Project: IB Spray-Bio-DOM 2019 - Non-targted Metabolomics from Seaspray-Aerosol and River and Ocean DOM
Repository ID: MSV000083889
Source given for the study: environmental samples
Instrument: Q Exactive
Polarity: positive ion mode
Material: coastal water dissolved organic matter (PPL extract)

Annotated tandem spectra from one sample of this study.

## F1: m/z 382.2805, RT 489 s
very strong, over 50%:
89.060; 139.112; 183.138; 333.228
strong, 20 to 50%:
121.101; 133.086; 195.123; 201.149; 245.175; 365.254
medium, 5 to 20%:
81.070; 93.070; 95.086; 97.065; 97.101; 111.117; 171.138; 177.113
C18H40NO7+; most likely C18H36O7 as [M+NH4]+. No structure assigned. Likely class: Fatty Acyls.
Peak assignments: 365.254: C18H37O7+ loss of NH3; 333.228: C17H33O6+ loss of CH7NO; 201.149: C11H21O3+; 195.123: C8H19O5+; 183.138: C11H19O2+; 177.113: C8H17O4+; 171.138: C10H19O2+; 139.112: C9H15O+; 133.086: C6H13O3+; 121.101: C9H13+; 111.117: C8H15+; 97.101: C7H13+; 97.065: C6H9O+; 95.086: C7H11+; 93.070: C7H9+; 89.060: C4H9O2+; 81.070: C6H9+

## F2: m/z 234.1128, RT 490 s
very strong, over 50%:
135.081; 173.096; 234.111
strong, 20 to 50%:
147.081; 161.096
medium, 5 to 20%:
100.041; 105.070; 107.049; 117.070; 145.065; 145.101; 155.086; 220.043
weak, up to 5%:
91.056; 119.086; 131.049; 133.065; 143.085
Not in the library, but it fragments like Metaxalone (Cc1cc(C)cc(OCC2CNC(=O)O2)c1) offset by +12.0000 = +C. Formula C13H15NO3, [M+H]+. Treat the relationship as a lead only.
Peak assignments: 234.111: C13H16NO3+ precursor; 173.096: C12H13O+ loss of CH3NO2; 161.096: C11H13O+ loss of C2H3NO2; 155.086: C12H11+ loss of CH5NO3; 147.081: C10H11O+ loss of C3H5NO2; 145.101: C11H13+ loss of C2H3NO3; 145.065: C10H9O+ loss of C3H7NO2; 143.085: C11H11+ loss of C2H5NO3; 135.081: C9H11O+ loss of C4H5NO2; 131.049: C9H7O+; 119.086: C9H11+; 117.070: C9H9+; 107.049: C7H7O+; 105.070: C8H9+

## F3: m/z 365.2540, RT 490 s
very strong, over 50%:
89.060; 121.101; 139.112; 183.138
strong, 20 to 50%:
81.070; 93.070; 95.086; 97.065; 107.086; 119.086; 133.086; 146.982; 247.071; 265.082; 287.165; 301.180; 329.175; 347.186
C18H37O7+; most likely C18H36O7 as [M+H]+. No structure assigned.
Peak assignments: 183.138: C11H19O2+; 139.112: C9H15O+; 133.086: C6H13O3+; 121.101: C9H13+; 119.086: C9H11+; 107.086: C8H11+; 97.065: C6H9O+; 95.086: C7H11+; 93.070: C7H9+; 89.060: C4H9O2+; 81.070: C6H9+

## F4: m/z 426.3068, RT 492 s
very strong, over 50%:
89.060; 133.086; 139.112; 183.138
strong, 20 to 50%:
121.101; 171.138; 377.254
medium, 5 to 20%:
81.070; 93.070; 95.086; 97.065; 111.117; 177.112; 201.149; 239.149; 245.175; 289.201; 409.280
C20H44NO8+; most likely C20H40O8 as [M+NH4]+. No structure assigned.
Peak assignments: 409.280: C20H41O8+ loss of NH3; 377.254: C19H37O7+ loss of CH7NO; 239.149: C10H23O6+; 201.149: C11H21O3+; 183.138: C11H19O2+; 177.112: C8H17O4+; 171.138: C10H19O2+; 139.112: C9H15O+; 133.086: C6H13O3+; 121.101: C9H13+; 111.117: C8H15+; 97.065: C6H9O+; 95.086: C7H11+; 93.070: C7H9+; 89.060: C4H9O2+; 81.070: C6H9+
Candidates for C20H40O8 [M+NH4]+, with the chance of each: COC(=O)CCCCCCCCOCCOCCOCCOCCOCCO (in silico) (13%); not listed (87%)

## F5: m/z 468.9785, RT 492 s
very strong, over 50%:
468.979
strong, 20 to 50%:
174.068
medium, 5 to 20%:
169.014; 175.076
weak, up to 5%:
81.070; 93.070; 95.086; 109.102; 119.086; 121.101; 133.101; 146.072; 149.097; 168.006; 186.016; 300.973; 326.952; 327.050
No annotation.

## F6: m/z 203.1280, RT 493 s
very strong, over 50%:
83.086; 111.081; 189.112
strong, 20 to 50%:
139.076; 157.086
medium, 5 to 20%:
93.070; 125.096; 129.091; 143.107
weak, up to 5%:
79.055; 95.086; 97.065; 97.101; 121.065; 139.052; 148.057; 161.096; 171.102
C10H19O4+; most likely C10H18O4 as [M+H]+. No structure assigned. Likely class: Fatty Acyls.
Peak assignments: 189.112: C9H17O4+ loss of CH2; 157.086: C8H13O3+ loss of C2H6O; 143.107: C8H15O2+ loss of C2H4O2; 139.076: C8H11O2+ loss of C2H8O2; 129.091: C7H13O2+ loss of C3H6O2; 125.096: C8H13O+ loss of C2H6O3; 121.065: C8H9O+ loss of C2H10O3; 111.081: C7H11O+ loss of C3H8O3; 95.086: C7H11+; 93.070: C7H9+; 83.086: C6H11+
Candidates for C10H18O4 [M+H]+, with the chance of each: 8-ethoxy-8-oxooctanoic acid, CCOC(=O)CCCCCCC(=O)O (18%); Dimethyl suberate, COC(=O)CCCCCCC(=O)OC (13%); Sebacic acid, O=C(O)CCCCCCCCC(=O)O (9%); COC(=O)CCCCCCCC(=O)O (8%); not listed (52%)

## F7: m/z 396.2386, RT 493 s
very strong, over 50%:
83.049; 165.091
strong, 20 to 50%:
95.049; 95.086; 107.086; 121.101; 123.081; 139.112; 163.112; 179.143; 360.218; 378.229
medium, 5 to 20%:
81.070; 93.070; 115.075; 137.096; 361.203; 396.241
Composition C21H34NO6+; not identified further.
Peak assignments: 396.241: C21H34NO6+ precursor; 378.229: C21H32NO5+ loss of H2O; 361.203: C21H29O5+ loss of H2O + NH3; 360.218: C21H30NO4+ loss of 2 H2O; 179.143: C12H19O+; 165.091: C10H13O2+; 163.112: C11H15O+; 139.112: C9H15O+; 137.096: C9H13O+; 123.081: C8H11O+; 121.101: C9H13+; 115.075: C6H11O2+; 107.086: C8H11+; 95.086: C7H11+; 95.049: C6H7O+; 93.070: C7H9+; 83.049: C5H7O+; 81.070: C6H9+

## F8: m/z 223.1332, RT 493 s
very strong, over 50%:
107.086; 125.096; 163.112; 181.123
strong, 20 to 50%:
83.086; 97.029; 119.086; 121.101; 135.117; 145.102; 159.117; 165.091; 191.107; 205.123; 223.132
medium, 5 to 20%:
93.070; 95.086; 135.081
Composition C13H19O3+; not identified further.
Peak assignments: 223.132: C13H19O3+ precursor; 205.123: C13H17O2+ loss of H2O; 191.107: C12H15O2+ loss of CH4O; 181.123: C11H17O2+ loss of C2H2O; 165.091: C10H13O2+ loss of C3H6O; 163.112: C11H15O+ loss of C2H4O2; 159.117: C12H15+ loss of CH2O2 + H2O; 145.102: C11H13+ loss of C2H6O3; 135.117: C10H15+ loss of C3H4O3; 135.081: C9H11O+ loss of C4H8O2; 125.096: C8H13O+ loss of C5H6O2; 121.101: C9H13+; 119.086: C9H11+; 107.086: C8H11+; 97.029: C5H5O2+; 95.086: C7H11+; 93.070: C7H9+; 83.086: C6H11+

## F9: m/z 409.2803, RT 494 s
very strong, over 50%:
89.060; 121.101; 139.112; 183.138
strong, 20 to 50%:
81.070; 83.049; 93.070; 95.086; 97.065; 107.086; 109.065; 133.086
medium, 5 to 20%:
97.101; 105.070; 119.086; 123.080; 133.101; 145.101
C20H41O8+; most likely C20H40O8 as [M+H]+. No structure assigned.
Peak assignments: 183.138: C11H19O2+; 145.101: C11H13+; 139.112: C9H15O+; 133.101: C10H13+; 133.086: C6H13O3+; 123.080: C8H11O+; 121.101: C9H13+; 119.086: C9H11+; 109.065: C7H9O+; 107.086: C8H11+; 105.070: C8H9+; 97.101: C7H13+; 97.065: C6H9O+; 95.086: C7H11+; 93.070: C7H9+; 89.060: C4H9O2+; 83.049: C5H7O+; 81.070: C6H9+

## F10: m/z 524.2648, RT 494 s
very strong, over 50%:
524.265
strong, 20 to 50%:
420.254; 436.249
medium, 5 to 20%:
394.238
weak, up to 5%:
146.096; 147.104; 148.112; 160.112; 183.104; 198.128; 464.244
Best ion formula, uncertain: C30H38NO7+.
Peak assignments: 524.265: C30H38NO7+ precursor; 464.244: C28H34NO5+ loss of C2H4O2; 436.249: C27H34NO4+ loss of C3H4O3; 420.254: C27H34NO3+; 394.238: C25H32NO3+; 198.128: C14H16N+; 148.112: C10H14N+

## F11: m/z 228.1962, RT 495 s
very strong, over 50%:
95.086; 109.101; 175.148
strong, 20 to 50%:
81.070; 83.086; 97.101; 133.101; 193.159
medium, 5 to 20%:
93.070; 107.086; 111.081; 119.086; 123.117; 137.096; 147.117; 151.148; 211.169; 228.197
Composition C13H26NO2+; not identified further. Likely class: Fatty Acyls.
Peak assignments: 228.197: C13H26NO2+ precursor; 211.169: C13H23O2+ loss of NH3; 193.159: C13H21O+ loss of H2O + NH3; 175.148: C13H19+ loss of 2 H2O + NH3; 151.148: C11H19+ loss of C2H7NO2; 147.117: C11H15+ loss of C2H11NO2; 133.101: C10H13+ loss of C3H13NO2; 123.117: C9H15+; 119.086: C9H11+; 111.081: C7H11O+; 109.101: C8H13+; 107.086: C8H11+; 97.101: C7H13+; 95.086: C7H11+; 93.070: C7H9+; 83.086: C6H11+; 81.070: C6H9+

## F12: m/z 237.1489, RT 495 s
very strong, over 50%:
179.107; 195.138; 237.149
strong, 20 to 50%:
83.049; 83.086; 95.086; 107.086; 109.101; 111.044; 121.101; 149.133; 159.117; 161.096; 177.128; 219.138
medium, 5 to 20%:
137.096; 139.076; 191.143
C14H21O3+; most likely C14H20O3 as [M+H]+. No structure assigned.
Peak assignments: 237.149: C14H21O3+ precursor; 219.138: C14H19O2+ loss of H2O; 195.138: C12H19O2+ loss of C2H2O; 191.143: C13H19O+ loss of CH2O2; 179.107: C11H15O2+ loss of C3H6O; 177.128: C12H17O+ loss of C2H4O2; 161.096: C11H13O+ loss of C3H8O2; 159.117: C12H15+ loss of C2H6O3; 149.133: C11H17+ loss of C3H4O3; 139.076: C8H11O2+ loss of C6H10O; 137.096: C9H13O+; 121.101: C9H13+; 111.044: C6H7O2+; 109.101: C8H13+; 107.086: C8H11+; 95.086: C7H11+; 83.086: C6H11+; 83.049: C5H7O+

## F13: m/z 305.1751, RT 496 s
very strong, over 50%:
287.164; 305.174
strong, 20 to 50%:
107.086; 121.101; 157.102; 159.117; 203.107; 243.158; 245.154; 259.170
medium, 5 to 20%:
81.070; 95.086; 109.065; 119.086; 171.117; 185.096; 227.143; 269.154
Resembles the [M+H]+ spectrum of parthenolide (C=C1C(=O)OC2C1CCC(C)=CCCC1(C)OC21, m/z 249.1485); the precursor differs by +C3H4O. So [M+H]+ of C18H24O4. The formula is firmer than the structure.
Peak assignments: 305.174: C18H25O4+ precursor; 287.164: C18H23O3+ loss of H2O; 269.154: C18H21O2+ loss of 2 H2O; 259.170: C17H23O2+ loss of CH2O2; 245.154: C16H21O2+ loss of C2H4O2; 227.143: C16H19O+ loss of C2H6O3; 203.107: C13H15O2+; 185.096: C13H13O+; 171.117: C13H15+; 159.117: C12H15+; 157.102: C12H13+; 121.101: C9H13+; 119.086: C9H11+; 109.065: C7H9O+; 107.086: C8H11+; 95.086: C7H11+; 81.070: C6H9+

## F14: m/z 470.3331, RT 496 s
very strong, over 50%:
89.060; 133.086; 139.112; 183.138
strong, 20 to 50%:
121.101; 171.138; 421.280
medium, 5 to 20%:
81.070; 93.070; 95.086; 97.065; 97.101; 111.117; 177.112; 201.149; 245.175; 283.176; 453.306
C22H48NO9+; most likely C22H44O9 as [M+NH4]+. No structure assigned. Likely class: Fatty Acyls.
Peak assignments: 453.306: C22H45O9+ loss of NH3; 421.280: C21H41O8+ loss of CH7NO; 283.176: C12H27O7+; 245.175: C13H25O4+; 201.149: C11H21O3+; 183.138: C11H19O2+; 177.112: C8H17O4+; 171.138: C10H19O2+; 139.112: C9H15O+; 133.086: C6H13O3+; 121.101: C9H13+; 111.117: C8H15+; 97.101: C7H13+; 97.065: C6H9O+; 95.086: C7H11+; 93.070: C7H9+; 89.060: C4H9O2+; 81.070: C6H9+

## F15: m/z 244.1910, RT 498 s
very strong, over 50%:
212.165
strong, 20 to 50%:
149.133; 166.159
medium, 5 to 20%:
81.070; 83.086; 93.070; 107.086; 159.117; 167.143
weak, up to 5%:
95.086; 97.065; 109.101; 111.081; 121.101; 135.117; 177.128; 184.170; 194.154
C13H26NO3+; most likely C13H25NO3 as [M+H]+. No structure assigned. Likely class: Fatty Acyls.
Peak assignments: 212.165: C12H22NO2+ loss of CH4O; 194.154: C12H20NO+ loss of CH6O2; 184.170: C11H22NO+ loss of C2H4O2; 167.143: C11H19O+ loss of C2H7NO2; 166.159: C11H20N+ loss of C2H6O3; 159.117: C12H15+ loss of CH11NO3; 149.133: C11H17+ loss of C2H9NO3; 121.101: C9H13+; 107.086: C8H11+; 93.070: C7H9+; 83.086: C6H11+; 81.070: C6H9+

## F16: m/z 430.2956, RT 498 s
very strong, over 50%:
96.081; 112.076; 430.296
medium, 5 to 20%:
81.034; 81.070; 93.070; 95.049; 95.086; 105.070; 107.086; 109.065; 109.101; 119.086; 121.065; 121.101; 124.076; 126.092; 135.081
Composition C26H40NO4+; not identified further.
Peak assignments: 430.296: C26H40NO4+ precursor; 135.081: C9H11O+; 126.092: C7H12NO+; 124.076: C7H10NO+; 121.101: C9H13+; 121.065: C8H9O+; 119.086: C9H11+; 112.076: C6H10NO+; 109.101: C8H13+; 109.065: C7H9O+; 107.086: C8H11+; 105.070: C8H9+; 96.081: C6H10N+; 95.086: C7H11+; 95.049: C6H7O+; 93.070: C7H9+; 81.070: C6H9+; 81.034: C5H5O+

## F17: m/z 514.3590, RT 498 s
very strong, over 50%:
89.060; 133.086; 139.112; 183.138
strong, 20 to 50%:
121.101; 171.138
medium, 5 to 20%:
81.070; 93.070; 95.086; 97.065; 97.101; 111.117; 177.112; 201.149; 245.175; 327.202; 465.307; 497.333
C24H52NO10+; most likely C24H48O10 as [M+NH4]+. No structure assigned. Likely class: Fatty Acyls.
Peak assignments: 497.333: C24H49O10+ loss of NH3; 465.307: C23H45O9+ loss of CH7NO; 327.202: C14H31O8+; 245.175: C13H25O4+; 201.149: C11H21O3+; 183.138: C11H19O2+; 177.112: C8H17O4+; 171.138: C10H19O2+; 139.112: C9H15O+; 133.086: C6H13O3+; 121.101: C9H13+; 111.117: C8H15+; 97.101: C7H13+; 97.065: C6H9O+; 95.086: C7H11+; 93.070: C7H9+; 89.060: C4H9O2+; 81.070: C6H9+
Candidates for C24H48O10 [M+NH4]+, with the chance of each: COC(=O)CCCCCCCCOCCOCCOCCOCCOCCOCCOCCO (in silico) (10%); not listed (90%)

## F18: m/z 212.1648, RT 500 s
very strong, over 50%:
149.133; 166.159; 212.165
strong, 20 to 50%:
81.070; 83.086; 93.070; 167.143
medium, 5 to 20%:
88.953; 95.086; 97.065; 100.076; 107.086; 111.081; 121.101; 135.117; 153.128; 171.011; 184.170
Composition C12H22NO2+; not identified further. May be an in-source fragment of F15.
Peak assignments: 212.165: C12H22NO2+ precursor; 184.170: C11H22NO+ loss of CO; 167.143: C11H19O+ loss of CH3NO; 166.159: C11H20N+ loss of CH2O2; 153.128: C10H17O+ loss of C2H5NO; 149.133: C11H17+ loss of CH5NO2; 135.117: C10H15+ loss of C2H7NO2; 121.101: C9H13+ loss of C3H9NO2; 111.081: C7H11O+; 107.086: C8H11+; 100.076: C5H10NO+; 97.065: C6H9O+; 95.086: C7H11+; 93.070: C7H9+; 83.086: C6H11+; 81.070: C6H9+

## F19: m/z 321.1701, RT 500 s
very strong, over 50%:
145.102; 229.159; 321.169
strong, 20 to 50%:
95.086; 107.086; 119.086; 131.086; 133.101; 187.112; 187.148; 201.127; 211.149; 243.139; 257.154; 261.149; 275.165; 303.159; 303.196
Composition C18H25O5+; not identified further.
Peak assignments: 321.169: C18H25O5+ precursor; 303.159: C18H23O4+ loss of H2O; 275.165: C17H23O3+ loss of CH2O2; 261.149: C16H21O3+ loss of C2H4O2; 257.154: C17H21O2+ loss of CH2O2 + H2O; 243.139: C16H19O2+ loss of C2H6O3; 229.159: C16H21O+ loss of C2H4O4; 211.149: C16H19+; 201.127: C14H17O+; 187.148: C14H19+; 187.112: C13H15O+; 145.102: C11H13+; 133.101: C10H13+; 131.086: C10H11+; 119.086: C9H11+; 107.086: C8H11+; 95.086: C7H11+

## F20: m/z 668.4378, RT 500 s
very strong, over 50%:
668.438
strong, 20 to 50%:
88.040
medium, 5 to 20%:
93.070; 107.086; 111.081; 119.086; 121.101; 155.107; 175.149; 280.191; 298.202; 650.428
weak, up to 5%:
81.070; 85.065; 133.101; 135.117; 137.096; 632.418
Composition C36H62NO10+; not identified further.
Peak assignments: 668.438: C36H62NO10+ precursor; 650.428: C36H60NO9+ loss of H2O; 632.418: C36H58NO8+ loss of 2 H2O; 298.202: C16H28NO4+; 280.191: C16H26NO3+; 175.149: C13H19+; 155.107: C9H15O2+; 137.096: C9H13O+; 135.117: C10H15+; 133.101: C10H13+; 121.101: C9H13+; 119.086: C9H11+; 111.081: C7H11O+; 107.086: C8H11+; 93.070: C7H9+; 88.040: C3H6NO2+; 85.065: C5H9O+; 81.070: C6H9+

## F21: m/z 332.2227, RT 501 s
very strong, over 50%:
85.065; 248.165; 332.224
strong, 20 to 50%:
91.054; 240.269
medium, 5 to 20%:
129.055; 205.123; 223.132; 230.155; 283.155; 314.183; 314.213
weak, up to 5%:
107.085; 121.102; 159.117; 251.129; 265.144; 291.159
Composition C20H30NO3+; not identified further.
Peak assignments: 332.224: C20H30NO3+ precursor; 248.165: C15H22NO2+ loss of C5H8O; 230.155: C15H20NO+; 205.123: C13H17O2+; 129.055: C6H9O3+; 121.102: C9H13+; 107.085: C8H11+; 91.054: C7H7+; 85.065: C5H9O+

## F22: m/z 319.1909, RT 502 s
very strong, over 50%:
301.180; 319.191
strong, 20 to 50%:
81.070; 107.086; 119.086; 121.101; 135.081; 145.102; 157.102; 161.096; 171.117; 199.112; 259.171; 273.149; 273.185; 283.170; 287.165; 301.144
Composition C19H27O4+; not identified further.
Peak assignments: 319.191: C19H27O4+ precursor; 301.180: C19H25O3+ loss of H2O; 287.165: C18H23O3+ loss of CH4O; 283.170: C19H23O2+ loss of 2 H2O; 273.185: C18H25O2+ loss of CH2O2; 273.149: C17H21O3+ loss of C2H6O; 259.171: C17H23O2+ loss of C2H4O2; 199.112: C14H15O+; 171.117: C13H15+; 161.096: C11H13O+; 157.102: C12H13+; 145.102: C11H13+; 135.081: C9H11O+; 121.101: C9H13+; 119.086: C9H11+; 107.086: C8H11+; 81.070: C6H9+

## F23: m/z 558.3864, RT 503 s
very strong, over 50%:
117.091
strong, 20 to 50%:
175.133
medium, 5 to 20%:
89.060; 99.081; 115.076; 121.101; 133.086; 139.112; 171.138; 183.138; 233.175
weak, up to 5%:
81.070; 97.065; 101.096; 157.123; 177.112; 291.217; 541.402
C26H56NO11+; most likely C26H52O11 as [M+NH4]+. No structure assigned.
Peak assignments: 291.217: C15H31O5+; 233.175: C12H25O4+; 183.138: C11H19O2+; 175.133: C9H19O3+; 171.138: C10H19O2+; 139.112: C9H15O+; 133.086: C6H13O3+; 121.101: C9H13+; 117.091: C6H13O2+; 115.076: C6H11O2+; 101.096: C6H13O+; 99.081: C6H11O+; 89.060: C4H9O2+

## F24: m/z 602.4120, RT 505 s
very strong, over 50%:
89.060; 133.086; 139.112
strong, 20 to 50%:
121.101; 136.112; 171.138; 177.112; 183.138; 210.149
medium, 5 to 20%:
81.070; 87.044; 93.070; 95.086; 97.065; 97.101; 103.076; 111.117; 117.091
Composition C28H60NO12+; not identified further. Likely class: Fatty Acyls.
Peak assignments: 210.149: C12H20NO2+; 183.138: C11H19O2+; 177.112: C8H17O4+; 171.138: C10H19O2+; 139.112: C9H15O+; 133.086: C6H13O3+; 121.101: C9H13+; 117.091: C6H13O2+; 111.117: C8H15+; 103.076: C5H11O2+; 97.101: C7H13+; 97.065: C6H9O+; 95.086: C7H11+; 93.070: C7H9+; 89.060: C4H9O2+; 87.044: C4H7O2+; 81.070: C6H9+

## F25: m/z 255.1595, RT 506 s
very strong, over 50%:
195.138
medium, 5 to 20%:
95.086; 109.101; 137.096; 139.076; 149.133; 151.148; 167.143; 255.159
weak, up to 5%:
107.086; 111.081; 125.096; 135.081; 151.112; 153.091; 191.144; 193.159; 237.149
Composition C14H23O4+; not identified further.
Peak assignments: 255.159: C14H23O4+ precursor; 195.138: C12H19O2+ loss of C2H4O2; 191.144: C13H19O+ loss of CH2O2 + H2O; 167.143: C11H19O+ loss of C3H4O3; 151.148: C11H19+; 149.133: C11H17+; 139.076: C8H11O2+; 137.096: C9H13O+; 135.081: C9H11O+; 125.096: C8H13O+; 109.101: C8H13+; 95.086: C7H11+

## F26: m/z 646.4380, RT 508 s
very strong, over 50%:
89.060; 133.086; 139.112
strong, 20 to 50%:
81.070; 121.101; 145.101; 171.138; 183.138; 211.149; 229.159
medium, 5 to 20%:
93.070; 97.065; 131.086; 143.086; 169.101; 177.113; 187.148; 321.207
C30H64NO13+; most likely C30H60O13 as [M+NH4]+. No structure assigned. Likely class: Fatty Acyls.
Peak assignments: 321.207: C19H29O4+; 229.159: C16H21O+; 211.149: C16H19+; 187.148: C14H19+; 183.138: C11H19O2+; 177.113: C8H17O4+; 171.138: C10H19O2+; 169.101: C13H13+; 145.101: C11H13+; 143.086: C11H11+; 139.112: C9H15O+; 133.086: C6H13O3+; 131.086: C10H11+; 121.101: C9H13+; 97.065: C6H9O+; 93.070: C7H9+; 89.060: C4H9O2+; 81.070: C6H9+

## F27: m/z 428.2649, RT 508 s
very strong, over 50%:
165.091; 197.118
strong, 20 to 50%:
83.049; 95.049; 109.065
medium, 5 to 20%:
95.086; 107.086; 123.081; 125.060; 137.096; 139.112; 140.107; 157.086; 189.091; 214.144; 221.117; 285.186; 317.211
Composition C22H38NO7+; not identified further.
Peak assignments: 317.211: C20H29O3+; 285.186: C19H25O2+; 221.117: C13H17O3+; 214.144: C11H20NO3+; 197.118: C11H17O3+; 189.091: C12H13O2+; 165.091: C10H13O2+; 157.086: C8H13O3+; 140.107: C8H14NO+; 139.112: C9H15O+; 137.096: C9H13O+; 125.060: C7H9O2+; 123.081: C8H11O+; 109.065: C7H9O+; 107.086: C8H11+; 95.086: C7H11+; 95.049: C6H7O+; 83.049: C5H7O+

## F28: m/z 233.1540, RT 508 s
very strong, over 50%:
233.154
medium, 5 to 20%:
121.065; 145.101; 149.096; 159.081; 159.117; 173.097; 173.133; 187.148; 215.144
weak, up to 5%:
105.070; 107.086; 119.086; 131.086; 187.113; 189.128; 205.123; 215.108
Composition C15H21O2+; not identified further.
Peak assignments: 233.154: C15H21O2+ precursor; 215.144: C15H19O+ loss of H2O; 205.123: C13H17O2+ loss of C2H4; 189.128: C13H17O+ loss of C2H4O; 187.148: C14H19+ loss of CH2O2; 187.113: C13H15O+ loss of C2H6O; 173.133: C13H17+ loss of C2H4O2; 173.097: C12H13O+ loss of C3H8O; 159.117: C12H15+ loss of C3H6O2; 159.081: C11H11O+ loss of C4H10O; 149.096: C10H13O+ loss of C5H8O; 145.101: C11H13+ loss of C4H8O2; 131.086: C10H11+; 121.065: C8H9O+; 119.086: C9H11+; 107.086: C8H11+; 105.070: C8H9+

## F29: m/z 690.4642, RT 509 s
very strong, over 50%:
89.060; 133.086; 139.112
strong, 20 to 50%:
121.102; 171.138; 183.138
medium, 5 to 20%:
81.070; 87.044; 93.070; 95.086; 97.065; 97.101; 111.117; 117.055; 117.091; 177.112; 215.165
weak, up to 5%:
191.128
C32H68NO14+; most likely C32H64O14 as [M+NH4]+. No structure assigned. Likely class: Fatty Acyls.
Peak assignments: 215.165: C12H23O3+; 191.128: C9H19O4+; 183.138: C11H19O2+; 177.112: C8H17O4+; 171.138: C10H19O2+; 139.112: C9H15O+; 133.086: C6H13O3+; 121.102: C9H13+; 117.091: C6H13O2+; 117.055: C5H9O3+; 111.117: C8H15+; 97.101: C7H13+; 97.065: C6H9O+; 95.086: C7H11+; 93.070: C7H9+; 89.060: C4H9O2+; 87.044: C4H7O2+; 81.070: C6H9+
